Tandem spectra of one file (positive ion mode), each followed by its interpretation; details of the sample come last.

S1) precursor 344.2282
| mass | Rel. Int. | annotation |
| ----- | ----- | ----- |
| 78.048 | 2 |  |
| 89.055 | 24 |  |
| 97.060 | 2 |  |
| 105.031 | 4 |  |
| 125.060 | 6 | C7H9O2+ |
| 129.054 | 3 |  |
| 133.085 | 48 | C6H13O3+ (piece *CCOCCOCCO) |
| 134.088 | 11 |  |
| 153.047 | 3 |  |
| 163.074 | 15 | C10H11O2+ |
| 169.052 | 2 |  |
| 173.128 | 3 |  |
| 177.111 | 24 | C8H17O4+ (piece *CCOCCOCCOCCO) |
| 185.077 | 14 |  |
| 195.115 | 2 |  |
| 211.075 | 5 |  |
| 221.103 | 2 |  |
| 221.142 | 5 |  |
| 225.086 | 2 |  |
| 235.035 | 2 |  |
| 239.071 | 2 |  |
| 239.148 | 3 |  |
| 258.113 | 2 |  |
| 265.166 | 3 |  |
| 274.027 | 2 |  |
| 283.175 | 6 | C12H27O7+ (piece *OCCOCCOCCOCCOCCOCCO) |
| 284.181 | 3 |  |
| 285.083 | 4 |  |
| 285.185 | 2 |  |
| 305.033 | 2 |  |
| 310.184 | 2 |  |
| 325.112 | 2 |  |
| 327.202 | 100 | C14H31O8+ |
| 328.204 | 18 |  |
| 330.915 | 2 |  |
| 342.204 | 2 |  |
Interpretation: heptaethylene glycol, OCCOCCOCCOCCOCCOCCOCCO; C14H30O8, [M+NH4]+. No standard was run. Class: Organooxygen compounds. Eluted at 138 s.
Possible structures for C14H30O8 [M+NH4]+ (probability): heptaethylene glycol, OCCOCCOCCOCCOCCOCCOCCO, p=93%; something else, p=7%

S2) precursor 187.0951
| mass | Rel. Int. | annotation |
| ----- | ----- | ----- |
| 78.107 | 6 |  |
| 79.048 | 6 |  |
| 81.064 | 12 |  |
| 95.080 | 9 |  |
| 105.065 | 6 |  |
| 107.060 | 5 |  |
| 115.047 | 5 |  |
| 117.930 | 5 |  |
| 123.078 | 100 | C8H11O+ |
| 127.073 | 5 |  |
| 135.073 | 6 |  |
| 141.091 | 24 | C8H13O2+ |
| 145.928 | 6 |  |
| 146.035 | 7 |  |
| 146.940 | 7 |  |
| 148.976 | 4 |  |
| 151.076 | 54 | C9H11O2+ |
| 152.081 | 6 |  |
| 153.091 | 12 |  |
| 156.185 | 4 |  |
| 158.092 | 6 |  |
| 163.113 | 5 |  |
| 163.941 | 13 |  |
| 164.115 | 8 |  |
| 169.083 | 38 |  |
| 172.990 | 4 |  |
| 173.051 | 6 |  |
| 181.947 | 17 |  |
| 187.095 | 86 | precursor |
Interpretation: Likely formula C9H14O4 ([M+H]+, ion C9H15O4+). Eluted at 145 s.

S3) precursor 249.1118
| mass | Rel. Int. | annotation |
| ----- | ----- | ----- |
| 115.044 | 1 |  |
| 129.045 | 1 |  |
| 129.065 | 4 |  |
| 131.086 | 3 | C10H11+ |
| 134.063 | 1 |  |
| 142.074 | 2 |  |
| 144.055 | 2 |  |
| 146.071 | 2 |  |
| 147.035 | 1 |  |
| 153.069 | 1 | C12H9+ |
| 159.079 | 9 | C11H11O+ |
| 161.058 | 1 | C10H9O2+ |
| 161.095 | 1 | C11H13O+ |
| 169.065 | 1 | C12H9O+ |
| 172.994 | 1 |  |
| 173.057 | 3 |  |
| 175.072 | 4 |  |
| 178.065 | 2 |  |
| 185.066 | 1 |  |
| 187.073 | 11 | C12H11O2+ |
| 188.079 | 2 |  |
| 189.084 | 2 |  |
| 201.092 | 1 | C13H13O2+ |
| 203.064 | 1 |  |
| 204.076 | 8 |  |
| 205.080 | 2 |  |
| 217.086 | 4 | C13H13O3+ |
| 218.098 | 2 |  |
| 219.093 | 1 |  |
| 221.121 | 2 |  |
| 222.123 | 1 |  |
| 231.104 | 5 |  |
| 232.115 | 2 |  |
| 233.119 | 2 |  |
| 234.090 | 2 |  |
| 249.111 | 100 | precursor |
Interpretation: Ion formula C14H17O4+; adduct and structure open. Eluted at 157 s.

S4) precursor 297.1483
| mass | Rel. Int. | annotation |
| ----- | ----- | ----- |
| 99.078 | 10 |  |
| 135.047 | 4 |  |
| 141.089 | 4 | C8H13O2+ |
| 147.114 | 5 |  |
| 165.066 | 4 |  |
| 166.083 | 5 |  |
| 198.063 | 4 |  |
| 199.073 | 12 | C13H11O2+ |
| 199.152 | 5 |  |
| 203.103 | 4 |  |
| 206.093 | 4 |  |
| 211.075 | 30 | C14H11O2+ |
| 213.093 | 13 |  |
| 215.099 | 4 |  |
| 218.073 | 4 |  |
| 219.085 | 7 |  |
| 220.086 | 5 |  |
| 223.075 | 39 | C15H11O2+ |
| 225.093 | 9 |  |
| 227.106 | 5 | C15H15O2+ |
| 236.127 | 4 |  |
| 237.090 | 47 | C16H13O2+ |
| 238.095 | 5 |  |
| 240.117 | 5 |  |
| 244.083 | 4 |  |
| 250.100 | 6 |  |
| 251.108 | 14 | C17H15O2+ |
| 251.143 | 7 | C18H19O+ |
| 261.110 | 4 |  |
| 279.136 | 74 | C19H19O2+ |
| 279.181 | 7 |  |
| 280.142 | 14 |  |
| 280.192 | 4 |  |
| 295.114 | 4 |  |
| 295.154 | 5 |  |
| 297.149 | 100 | precursor |
Interpretation: Ion formula C19H21O3+; adduct and structure open. Eluted at 172 s.

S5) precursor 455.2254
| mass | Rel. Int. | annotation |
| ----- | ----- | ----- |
| 111.076 | 1 | C5H12NaO+ |
| 121.067 | 1 |  |
| 121.099 | 1 |  |
| 149.059 | 1 | C9H9O2+ |
| 151.084 | 1 |  |
| 155.104 | 2 | C7H16NaO2+ |
| 160.987 | 1 |  |
| 172.109 | 1 |  |
| 173.124 | 1 |  |
| 175.110 | 1 |  |
| 187.113 | 1 | C13H15O+ |
| 205.127 | 2 |  |
| 209.095 | 1 | C15H13O+ |
| 211.092 | 3 | C9H16NaO4+ |
| 245.156 | 2 |  |
| 258.101 | 2 |  |
| 267.120 | 14 |  |
| 269.102 | 1 | C13H17O6+ |
| 271.039 | 1 | C9H12NaO8+ |
| 285.023 | 2 | C9H10NaO9+ |
| 297.156 | 2 | C12H25O8+ |
| 318.143 | 3 |  |
| 325.137 | 2 |  |
| 333.184 | 1 | C14H30NaO7+ |
| 337.126 | 1 | C15H22NaO7+ |
| 337.174 | 2 |  |
| 337.666 | 2 |  |
| 381.078 | 1 |  |
| 403.245 | 1 |  |
| 413.178 | 1 | C18H30NaO9+ |
| 435.275 | 1 |  |
| 452.266 | 2 |  |
| 453.182 | 1 |  |
| 453.237 | 2 |  |
| 453.280 | 4 |  |
| 455.226 | 100 | precursor |
Interpretation: Best ion formula, uncertain: C21H36NaO9+. Eluted at 207 s.

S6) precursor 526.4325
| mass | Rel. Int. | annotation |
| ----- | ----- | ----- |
| 85.096 | 6 |  |
| 89.055 | 26 |  |
| 99.111 | 3 |  |
| 107.068 | 2 |  |
| 113.129 | 3 |  |
| 117.087 | 3 |  |
| 127.144 | 3 |  |
| 131.068 | 2 |  |
| 133.083 | 53 |  |
| 134.087 | 5 |  |
| 177.111 | 33 |  |
| 178.118 | 3 |  |
| 183.209 | 21 | C13H27+ |
| 221.139 | 10 |  |
| 227.238 | 4 |  |
| 239.148 | 6 | C10H23O6+ |
| 265.166 | 4 |  |
| 271.263 | 10 | C17H35O2+ |
| 272.265 | 3 |  |
| 283.175 | 13 | C12H27O7+ |
| 284.180 | 2 |  |
| 309.197 | 3 |  |
| 315.292 | 9 |  |
| 316.295 | 2 |  |
| 327.202 | 37 | C14H31O8+ |
| 328.210 | 5 |  |
| 377.333 | 2 |  |
| 421.354 | 4 |  |
| 465.380 | 12 | C25H53O7+ |
| 466.383 | 5 |  |
| 507.364 | 3 |  |
| 509.406 | 100 | C27H57O8+ |
| 510.407 | 35 |  |
| 511.410 | 12 |  |
| 524.420 | 2 |  |
| 526.432 | 88 | precursor |
Interpretation: Likely formula C27H56O8 ([M+NH4]+, ion C27H60NO8+). Class: Organooxygen compounds. Eluted at 303 s.
Possible structures for C27H56O8 [M+NH4]+ (probability): CCCCCCCCCCCCCOCCOCCOCCOCCOCCOCCOCCO, p=23%; CC(C)CCCCCCCCCCOCCOCCOCCOCCOCCOCCOCCO, p=16%; something else, p=61%

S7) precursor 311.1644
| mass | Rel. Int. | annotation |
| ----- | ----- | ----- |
| 135.042 | 25 |  |
| 136.043 | 2 |  |
| 146.073 | 1 |  |
| 147.043 | 1 | C9H7O2+ |
| 150.065 | 1 |  |
| 161.094 | 42 | C11H13O+ (piece *C(=O)c1ccc(C(C)(C)C)cc1) |
| 162.098 | 4 |  |
| 177.053 | 6 | C10H9O3+ (piece *C(=O)CC(=O)c1ccc(OC)cc1) |
| 178.059 | 1 |  |
| 203.106 | 3 | C13H15O2+ (piece *C(=O)CC(=O)c1ccc(C(C)(C)C)cc1) |
| 255.099 | 1 | C16H15O3+ (piece *c1ccc(C(=O)CC(=O)c2ccc(OC)cc2)cc1) |
| 311.165 | 100 | precursor |
Interpretation: [M+H]+, C20H22O3, COc1ccc(C(=O)CC(=O)c2ccc(C(C)(C)C)cc2)cc1, Avobenzone [level 2]. Class: Phenylpropanoids and polyketides > Linear 1,3-diarylpropanoids. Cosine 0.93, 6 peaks. Eluted at 309 s.

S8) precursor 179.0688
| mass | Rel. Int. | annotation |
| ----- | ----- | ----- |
| 133.062 | 15 | C9H9O+ |
| 137.053 | 2 |  |
| 161.022 | 1 |  |
| 161.058 | 100 | C10H9O2+ |
| 162.060 | 5 |  |
| 179.070 | 12 | precursor |
Interpretation: Ion formula C10H11O3+; adduct and structure open. Class: Cinnamic acids and derivatives. Possibly formed in the source. Eluted at 311 s.

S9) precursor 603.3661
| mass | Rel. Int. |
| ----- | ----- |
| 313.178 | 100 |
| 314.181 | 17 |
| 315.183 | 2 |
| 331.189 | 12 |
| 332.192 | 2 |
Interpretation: Ion formula C36H52NaO6+; adduct and structure open. Eluted at 313 s.

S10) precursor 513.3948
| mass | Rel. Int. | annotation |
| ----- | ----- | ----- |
| 119.082 | 7 |  |
| 133.096 | 4 |  |
| 138.090 | 6 |  |
| 145.099 | 4 | C11H13+ |
| 149.132 | 5 | C11H17+ |
| 161.131 | 6 | C12H17+ |
| 165.085 | 5 |  |
| 175.143 | 5 |  |
| 189.162 | 46 | C14H21+ |
| 190.163 | 4 |  |
| 191.178 | 49 | C14H23+ |
| 192.181 | 16 |  |
| 201.168 | 7 |  |
| 203.180 | 82 | C15H23+ |
| 204.182 | 21 |  |
| 205.194 | 6 | C15H25+ |
| 211.094 | 4 | C11H15O4+ |
| 215.176 | 8 |  |
| 217.193 | 7 | C16H25+ |
| 227.178 | 5 | C17H23+ |
| 231.061 | 9 |  |
| 231.208 | 4 | C17H27+ |
| 249.184 | 8 | C16H25O2+ |
| 263.201 | 41 | C17H27O2+ |
| 264.206 | 9 |  |
| 297.223 | 9 |  |
| 371.223 | 8 | C23H31O4+ |
| 393.355 | 17 |  |
| 411.347 | 5 | C25H47O4+ |
| 453.371 | 51 | C31H49O2+ |
| 454.379 | 9 |  |
| 455.382 | 4 |  |
| 494.421 | 5 |  |
| 497.378 | 3 |  |
| 511.398 | 38 |  |
| 513.392 | 100 | precursor |
Interpretation: Ion formula C33H53O4+; adduct and structure open. Class: Prenol lipids. Eluted at 343 s.

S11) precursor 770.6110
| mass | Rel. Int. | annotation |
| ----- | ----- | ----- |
| 97.098 | 5 |  |
| 117.090 | 7 | C6H13O2+ |
| 175.132 | 6 | C9H19O3+ |
| 178.993 | 5 |  |
| 179.178 | 5 | C13H23+ |
| 194.992 | 7 |  |
| 195.816 | 7 |  |
| 213.003 | 6 | C8H5O7+ |
| 229.000 | 7 |  |
| 233.167 | 5 |  |
| 262.252 | 64 | C18H32N+ |
| 263.255 | 11 |  |
| 280.257 | 8 |  |
| 297.100 | 6 |  |
| 328.321 | 10 | C20H42NO2+ |
| 414.262 | 5 | C25H36NO4+ |
| 437.304 | 5 |  |
| 449.306 | 5 | C23H45O8+ |
| 560.533 | 10 | C37H70NO2+ |
| 572.539 | 51 | C38H70NO2+ |
| 572.634 | 5 |  |
| 573.541 | 24 |  |
| 573.584 | 7 |  |
| 574.553 | 12 | C38H72NO2+ |
| 575.544 | 7 |  |
| 590.549 | 96 | C38H72NO3+ |
| 591.557 | 48 |  |
| 609.575 | 11 | C39H77O4+ |
| 734.599 | 6 |  |
| 752.606 | 100 | C44H82NO8+ |
| 753.603 | 57 |  |
| 754.607 | 13 |  |
| 755.638 | 7 |  |
| 767.489 | 8 |  |
| 767.587 | 9 |  |
| 768.518 | 6 |  |
Interpretation: Likely formula C44H83NO9 ([M+H]+, ion C44H84NO9+). Class: Sphingolipids. Eluted at 418 s.

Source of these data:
Organism or sample type: Homo sapiens
Mass spectrometer: maXis
Clinical group: healthy
Material: skin
Title: DrugMetabolism
